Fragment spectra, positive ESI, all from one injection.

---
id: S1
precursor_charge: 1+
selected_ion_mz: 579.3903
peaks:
  417.3372: 0.311
  273.2215: 1.000  # C19H29O+
  255.2111: 0.373  # C19H27+
  215.1802: 0.062
  173.1329: 0.057  # C13H17+
  167.1070: 0.048
  161.1329: 0.610  # C12H17+
  159.1172: 0.092  # C12H15+
  147.1171: 0.121  # C11H15+
  145.1015: 0.066  # C11H13+
  135.1170: 0.052
  133.1014: 0.056  # C10H13+
  121.1014: 0.046  # C9H13+
  119.0857: 0.047
  115.0756: 0.121  # C6H11O2+
  109.1014: 0.055
  109.0650: 0.056
  107.0857: 0.060  # C8H11+
  105.0701: 0.070  # C8H9+
  97.0650: 0.048
  97.0286: 0.052  # C5H5O2+
  85.0287: 0.131  # C4H5O2+
  81.0702: 0.061  # C6H9+
ID: Tentative: Timosaponin a1 (C33H54O8, [M+H]+), CC1CCC2(OC1)OC1CC3C4CCC5CC(OC6OC(CO)C(O)C(O)C6O)CCC5(C)C4CCC3(C)C1C2C, or a close isomer. Belongs to Lipids and lipid-like molecules / Steroids and steroid derivatives. Observed at 9.1 min.

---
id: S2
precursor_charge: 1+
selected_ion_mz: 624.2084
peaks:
  300.1230: 0.150  # C17H18NO4+
  163.0393: 1.000  # C9H7O3+
  147.0443: 0.237  # C9H7O2+
  145.0287: 0.079  # C9H5O2+
  135.0443: 0.067  # C8H7O2+
  121.0650: 0.072  # C8H9O+
ID: Ion formula C32H34NO12+; adduct and structure open. Observed at 9.1 min.

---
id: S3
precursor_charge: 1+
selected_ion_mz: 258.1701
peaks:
  258.1703: 0.179  # precursor
  240.1599: 0.135  # C13H22NO3+
  212.1650: 0.046  # C12H22NO2+
  116.0708: 1.000  # C5H10NO2+
  97.1014: 0.080  # C7H13+
  70.0656: 0.600  # C4H8N+
ID: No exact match. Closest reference: 3-hydroxyundecanoyl proline, CCCCCCCCC(O)CC(=O)N1CCCC1C(=O)O ([M+H]+ 300.2169), shifted by -42.0470 (-C3H6). Ion C13H24NO4+, neutral C13H23NO4. Most simply C3H6 fewer (shorter chain), position undetermined. Observed at 9.1 min.

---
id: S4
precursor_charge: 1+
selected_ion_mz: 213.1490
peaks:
  213.1483: 1.000  # precursor
  208.0132: 0.070
  195.1382: 0.439  # C12H19O2+
  189.1122: 0.061
  177.1281: 0.081  # C12H17O+
  175.0970: 0.053
  159.1170: 0.062  # C12H15+
  157.0863: 0.037  # C8H13O3+
  149.1328: 0.044  # C11H17+
  146.9968: 0.073
  135.1169: 0.077  # C10H15+
  135.0806: 0.072  # C9H11O+
  133.1012: 0.047  # C10H13+
  131.0859: 0.056  # C10H11+
  125.0963: 0.363  # C8H13O+
  121.0648: 0.042
  117.0700: 0.051  # C9H9+
  111.0806: 0.087  # C7H11O+
  109.1014: 0.159  # C8H13+
  107.0857: 0.185  # C8H11+
  97.1013: 0.542  # C7H13+
  97.0650: 0.888  # C6H9O+
  95.0857: 0.124  # C7H11+
  95.0494: 0.037  # C6H7O+
  93.0701: 0.213  # C7H9+
  91.0542: 0.051  # C7H7+
  87.0443: 0.116  # C4H7O2+
  85.0650: 0.066  # C5H9O+
  83.0858: 0.419  # C6H11+
  83.0494: 0.039  # C5H7O+
  81.0702: 0.206  # C6H9+
  79.0545: 0.140  # C6H7+
  71.0495: 0.416  # C4H7O+
  70.0654: 0.057
ID: Ion formula C12H21O3+; adduct and structure open. Observed at 9.2 min.

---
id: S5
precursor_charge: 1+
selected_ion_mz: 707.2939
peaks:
  657.2565: 0.174  # C35H37N4O9+
  568.2302: 0.348  # C29H34N3O9+
  551.2268: 0.376
  550.2195: 1.000  # C29H32N3O8+
  524.2391: 0.079  # C28H34N3O7+
  518.1938: 0.124  # C28H28N3O7+
  504.1778: 0.052  # C27H26N3O7+
  492.1720: 0.077
  478.1968: 0.063  # C26H28N3O6+
  472.1505: 0.157  # C26H22N3O6+
  454.1400: 0.078  # C26H20N3O5+
  446.1708: 0.081  # C25H24N3O5+
  418.1770: 0.061  # C24H24N3O4+
  398.1485: 0.045
  397.1401: 0.169  # C21H21N2O6+
  385.1401: 0.071  # C20H21N2O6+
  383.1237: 0.054  # C20H19N2O6+
  365.1132: 0.055  # C20H17N2O5+
  351.0985: 0.113  # C19H15N2O5+
  339.1347: 0.148  # C19H19N2O4+
  337.1185: 0.068  # C19H17N2O4+
  333.1449: 0.168  # C17H21N2O5+
  309.1234: 0.047  # C18H17N2O3+
  307.1080: 0.083  # C18H15N2O3+
  293.1286: 0.061  # C18H17N2O2+
  293.0923: 0.206  # C17H13N2O3+
  279.1127: 0.080  # C17H15N2O2+
  278.1059: 0.049
  277.0970: 0.072  # C17H13N2O2+
  265.0972: 0.078  # C16H13N2O2+
  249.1029: 0.078  # C16H13N2O+
  166.0867: 0.155  # C9H12NO2+
  138.0917: 0.138  # C8H12NO+
  136.0759: 0.048  # C8H10NO+
  120.0811: 0.054  # C8H10N+
  110.0967: 0.093  # C7H12N+
ID: Likely formula C36H42N4O11 ([M+H]+, ion C36H43N4O11+). Likely class: Tetrapyrroles and derivatives. Observed at 9.2 min.

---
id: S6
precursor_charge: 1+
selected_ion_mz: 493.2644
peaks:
  493.2646: 1.000  # precursor
  475.2537: 0.049  # C22H36N4NaO6+
  463.2548: 0.011  # C21H36N4NaO6+
  447.3479: 0.017
  396.2113: 0.150  # C17H31N3NaO6+
  378.2004: 0.055  # C17H29N3NaO5+
  366.2015: 0.019
  364.2241: 0.011  # C19H30N3O4+
  350.2060: 0.141  # C16H29N3NaO4+
  332.1936: 0.030  # C16H27N3NaO3+
  320.1960: 0.021
  283.1266: 0.183  # C11H20N2NaO5+
  265.1161: 0.055  # C11H18N2NaO4+
  253.1159: 0.020  # C10H18N2NaO4+
  251.1373: 0.016  # C11H20N2NaO3+
  241.0502: 0.019
  237.1215: 0.089  # C10H18N2NaO3+
  219.1109: 0.012  # C10H16N2NaO2+
  176.0789: 0.009  # C7H11N3NaO+
  175.0758: 0.015  # C11H11O2+
  170.0428: 0.065  # C5H9NNaO4+
  163.0395: 0.013  # C9H7O3+
  152.0319: 0.024  # C5H7NNaO3+
  147.0443: 0.035  # C9H7O2+
  138.0636: 0.025
  138.0529: 0.026  # C5H9NNaO2+
  137.0598: 0.052  # C8H9O2+
  130.0657: 0.016  # C9H8N+
  121.0653: 0.018  # C8H9O+
  119.0494: 0.011  # C8H7O+
  109.1014: 0.012  # C8H13+
  107.0856: 0.010  # C8H11+
  93.0701: 0.011  # C7H9+
  86.0967: 0.039  # C5H12N+
  81.0703: 0.015  # C6H9+
  70.0656: 0.024  # C4H8N+
ID: Likely formula C22H38N4O7 ([M+Na]+, ion C22H38N4NaO7+). Observed at 9.2 min.

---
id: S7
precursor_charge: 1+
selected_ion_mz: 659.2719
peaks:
  627.2467: 1.000  # C34H35N4O8+
  609.2343: 0.133  # C34H33N4O7+
  585.2360: 0.130  # C32H33N4O7+
  506.1935: 0.114  # C27H28N3O7+
  474.1671: 0.688  # C26H24N3O6+
  462.1672: 0.224  # C25H24N3O6+
  456.1563: 0.084  # C26H22N3O5+
  432.1561: 0.217  # C24H22N3O5+
  415.1534: 0.341
  414.1456: 0.176  # C24H20N3O4+
  386.1509: 0.134  # C23H20N3O3+
  357.1457: 0.086  # C19H21N2O5+
  330.1335: 0.212
  325.1185: 0.451  # C18H17N2O4+
  323.1005: 0.149
  303.1337: 0.461  # C16H19N2O4+
  297.1235: 0.139  # C17H17N2O3+
  287.1025: 0.125  # C15H15N2O4+
  285.1234: 0.355  # C16H17N2O3+
  273.1230: 0.106  # C15H17N2O3+
  259.0964: 0.233
  243.1131: 0.224  # C14H15N2O2+
  204.0659: 0.757  # C11H10NO3+
  190.0501: 0.323  # C10H8NO3+
  177.0549: 0.890
  176.0711: 0.100  # C10H10NO2+
  172.0396: 0.314  # C10H6NO2+
  166.0866: 0.255  # C9H12NO2+
  146.0599: 0.085
  145.0285: 0.304
  138.0916: 0.177  # C8H12NO+
  136.0759: 0.164  # C8H10NO+
  124.0759: 0.110
  121.0649: 0.171
  110.0965: 0.119
  108.0810: 0.114
ID: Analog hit: Ep-PxB-6 | C=CC1=C(C)C(=Cc2[nH]c(C3c4[nH]c(Cc5[nH]c(C=O)c(C)c5CCO)c(C)c4C(=O)C3C(=O)OC)c(CCC(=O)O)c2C)NC1=O | [M+H]+ | delta +15.9949 | +O. Likely C35H38N4O9, observed as [M+H]+. Treat the relationship as a lead only. Observed at 9.1 min.

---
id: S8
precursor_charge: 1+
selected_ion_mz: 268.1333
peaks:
  268.1339: 0.103  # precursor
  250.1919: 0.119
  136.0620: 0.044
  131.0494: 1.000  # C9H7O+
  125.0712: 0.046
  121.0651: 0.457  # C8H9O+
  103.0544: 0.171  # C8H7+
  93.0701: 0.059  # C7H9+
  81.0450: 0.054
ID: Ion formula C17H18NO2+; adduct and structure open. Likely class: Cinnamic acids and derivatives. Observed at 9.1 min.

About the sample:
Species: Solanum lycopersicum
MS platform: Q Exactive
Study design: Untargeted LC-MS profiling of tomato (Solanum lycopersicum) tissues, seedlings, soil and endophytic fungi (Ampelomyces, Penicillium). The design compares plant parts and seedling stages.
Sample: material: Locular Tissue; extract: methanol-water (1:1); method: Scherzo column, positive ESI, Q Exactive
Data set: Tomato Endophyte Positive Mode
